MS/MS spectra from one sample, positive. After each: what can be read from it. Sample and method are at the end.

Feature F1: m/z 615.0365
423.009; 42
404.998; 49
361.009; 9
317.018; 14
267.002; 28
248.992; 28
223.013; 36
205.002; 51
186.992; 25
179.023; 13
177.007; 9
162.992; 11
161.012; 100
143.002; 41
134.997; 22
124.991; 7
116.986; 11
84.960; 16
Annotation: Unassigned. tR 4.8 min.

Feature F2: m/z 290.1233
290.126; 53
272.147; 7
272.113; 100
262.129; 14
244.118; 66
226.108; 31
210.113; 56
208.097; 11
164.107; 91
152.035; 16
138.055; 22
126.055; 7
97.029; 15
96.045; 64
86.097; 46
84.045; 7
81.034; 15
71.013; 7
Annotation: No annotation. tR 4.8 min.

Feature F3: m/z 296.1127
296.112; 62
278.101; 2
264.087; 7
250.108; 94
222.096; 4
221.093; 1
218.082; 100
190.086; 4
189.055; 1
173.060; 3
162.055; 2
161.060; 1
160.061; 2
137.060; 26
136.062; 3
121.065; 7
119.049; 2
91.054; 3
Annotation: C14H18NO6+; most likely C14H17NO6 as [M+H]+. No structure assigned. tR 4.8 min.
Peak assignments: 296.112 = C14H18NO6+ (precursor); 264.087 = C13H14NO5+ (CH4O lost); 250.108 = C13H16NO4+ (CH2O2 lost); 218.082 = C12H12NO3+ (C2H6O3 lost); 137.060 = C8H9O2+ (C6H9NO4 lost); 121.065 = C8H9O+ (C6H9NO5 lost)

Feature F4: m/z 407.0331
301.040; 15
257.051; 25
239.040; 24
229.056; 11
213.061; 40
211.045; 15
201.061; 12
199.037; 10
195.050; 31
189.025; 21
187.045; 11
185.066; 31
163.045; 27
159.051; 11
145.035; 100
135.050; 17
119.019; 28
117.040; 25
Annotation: Unknown. tR 4.8 min.

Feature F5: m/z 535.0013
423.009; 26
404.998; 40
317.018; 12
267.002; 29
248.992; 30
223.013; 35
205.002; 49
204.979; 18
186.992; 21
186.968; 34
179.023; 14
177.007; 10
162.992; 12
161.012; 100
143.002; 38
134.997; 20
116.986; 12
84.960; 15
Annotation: No annotation. tR 4.8 min.

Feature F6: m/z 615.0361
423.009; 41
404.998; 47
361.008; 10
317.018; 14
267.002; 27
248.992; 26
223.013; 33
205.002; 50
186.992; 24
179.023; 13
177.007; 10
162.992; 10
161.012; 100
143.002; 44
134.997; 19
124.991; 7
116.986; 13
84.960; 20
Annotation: Not annotated. tR 4.9 min.

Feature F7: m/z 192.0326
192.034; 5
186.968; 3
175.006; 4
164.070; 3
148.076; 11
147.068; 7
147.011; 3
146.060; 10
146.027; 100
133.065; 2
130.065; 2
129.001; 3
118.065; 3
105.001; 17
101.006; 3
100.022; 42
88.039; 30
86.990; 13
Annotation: C6H10NO4S+; most likely C6H9NO4S as [M+H]+. No structure assigned. Likely class: Carboxylic acids and derivatives. tR 4.9 min.
Peak assignments: 192.034 = C6H10NO4S+ (precursor); 146.027 = C5H8NO2S+ (CH2O2 lost); 105.001 = C3H5O2S+ (C3H5NO2 lost); 100.022 = C4H6NS+ (C2H4O4 lost); 88.039 = C3H6NO2+ (C3H4O2S lost); 86.990 = C3H3OS+ (C3H7NO3 lost)
Chance of each structure for C6H9NO4S [M+H]+: 2-methyl-1,3-thiazolidine-2,4-dicarboxylic acid, CC1(C(=O)O)NC(C(=O)O)CS1: 0.50; 2-(carboxymethyl)-1,3-thiazolidine-4-carboxylic acid, O=C(O)CC1NC(C(=O)O)CS1: 0.08; 2-methyl-1,3-thiazolidine-2,5-dicarboxylic acid, CC1(C(=O)O)NCC(C(=O)O)S1: 0.05; thiomorpholine-3,5-dicarboxylic acid, O=C(O)C1CSCC(C(=O)O)N1: 0.04; something else: 0.33

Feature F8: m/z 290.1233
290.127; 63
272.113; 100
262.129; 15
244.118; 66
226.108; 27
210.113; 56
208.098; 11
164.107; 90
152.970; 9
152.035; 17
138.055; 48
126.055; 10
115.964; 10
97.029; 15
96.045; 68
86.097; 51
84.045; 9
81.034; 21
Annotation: Unassigned. tR 5.0 min.

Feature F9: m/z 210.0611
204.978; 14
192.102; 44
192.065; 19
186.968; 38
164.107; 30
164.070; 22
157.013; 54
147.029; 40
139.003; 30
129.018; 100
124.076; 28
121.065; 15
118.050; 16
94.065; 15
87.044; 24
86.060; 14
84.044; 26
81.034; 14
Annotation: The ion is C6H12NO7+. tR 5.0 min.
Peak assignments: 157.013 = C6H5O5+ (2 H2O + NH3 lost); 147.029 = C5H7O5+ (CH5NO2 lost); 129.018 = C5H5O4+ (CH7NO3 lost); 87.044 = C4H7O2+ (C2H5NO5 lost); 81.034 = C5H5O+ (CH7NO6 lost)

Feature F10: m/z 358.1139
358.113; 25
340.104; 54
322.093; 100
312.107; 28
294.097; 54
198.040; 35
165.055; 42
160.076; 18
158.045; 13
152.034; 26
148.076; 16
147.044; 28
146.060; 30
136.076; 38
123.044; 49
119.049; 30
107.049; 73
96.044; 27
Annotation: C15H20NO9+; most likely C15H19NO9 as [M+H]+. No structure assigned. Likely class: Carboxylic acids and derivatives. tR 5.1 min.
Peak assignments: 358.113 = C15H20NO9+ (precursor); 340.104 = C15H18NO8+ (H2O lost); 322.093 = C15H16NO7+ (2 H2O lost); 312.107 = C14H18NO7+ (CH2O2 lost); 294.097 = C14H16NO6+ (CH2O2 + H2O lost); 198.040 = C8H8NO5+ (C7H12O4 lost); 165.055 = C9H9O3+ (C6H11NO6 lost); 160.076 = C10H10NO+ (C5H10O8 lost); 158.045 = C6H8NO4+; 152.034 = C7H6NO3+; 148.076 = C9H10NO+; 147.044 = C9H7O2+; 146.060 = C9H8NO+; 136.076 = C8H10NO+; 123.044 = C7H7O2+; 119.049 = C8H7O+; 107.049 = C7H7O+; 96.044 = C5H6NO+
Chance of each structure for C15H19NO9 [M+H]+: O=C(O)C(Cc1ccc(O)cc1)NC(=O)C1OC(O)C(O)C(O)C1O (in silico): 0.17; something else: 0.83

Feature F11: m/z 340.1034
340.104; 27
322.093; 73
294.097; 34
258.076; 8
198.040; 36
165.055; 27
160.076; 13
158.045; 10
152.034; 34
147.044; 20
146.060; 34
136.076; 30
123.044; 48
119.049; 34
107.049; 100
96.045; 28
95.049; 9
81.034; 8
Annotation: The ion is C15H18NO8+. tR 5.1 min.
Peak assignments: 340.104 = C15H18NO8+ (precursor); 322.093 = C15H16NO7+ (H2O lost); 294.097 = C14H16NO6+ (CH2O2 lost); 258.076 = C14H12NO4+ (CH6O4 lost); 198.040 = C8H8NO5+ (C7H10O3 lost); 165.055 = C9H9O3+ (C6H9NO5 lost); 160.076 = C10H10NO+ (C5H8O7 lost); 158.045 = C6H8NO4+ (C9H10O4 lost); 152.034 = C7H6NO3+ (C8H12O5 lost); 147.044 = C9H7O2+ (C6H11NO6 lost); 146.060 = C9H8NO+ (C6H10O7 lost); 136.076 = C8H10NO+; 123.044 = C7H7O2+; 119.049 = C8H7O+; 107.049 = C7H7O+; 96.045 = C5H6NO+; 95.049 = C6H7O+; 81.034 = C5H5O+

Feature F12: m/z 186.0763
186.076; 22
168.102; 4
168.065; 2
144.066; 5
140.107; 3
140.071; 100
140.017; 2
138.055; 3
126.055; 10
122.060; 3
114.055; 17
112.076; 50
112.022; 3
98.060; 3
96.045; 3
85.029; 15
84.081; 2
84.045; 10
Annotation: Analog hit: Monomethyl glutaric acid | COC(=O)CCCC(=O)O | [M+H-H2O]+ | delta +57.0215 | +C2H3NO. 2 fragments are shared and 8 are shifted. That gives C8H12NO4+. Treat the relationship as a lead only. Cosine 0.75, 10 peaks. tR 5.1 min.
Peak assignments: 186.076 = C8H12NO4+ (precursor); 168.065 = C8H10NO3+ (H2O lost); 140.071 = C7H10NO2+ (CH2O2 lost); 138.055 = C7H8NO2+ (CH4O2 lost); 126.055 = C6H8NO2+ (C2H4O2 lost); 122.060 = C7H8NO+ (CH2O2 + H2O lost); 114.055 = C5H8NO2+ (C3H4O2 lost); 112.076 = C6H10NO+ (C2H2O3 lost); 85.029 = C4H5O2+ (C4H7NO2 lost)

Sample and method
Species: Solanum lycopersicum
Acquired on: Q Exactive
Method: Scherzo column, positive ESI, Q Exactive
Material: Core
Extract: methanol-water (1:1)
Study: Tomato Endophyte Positive Mode
MassIVE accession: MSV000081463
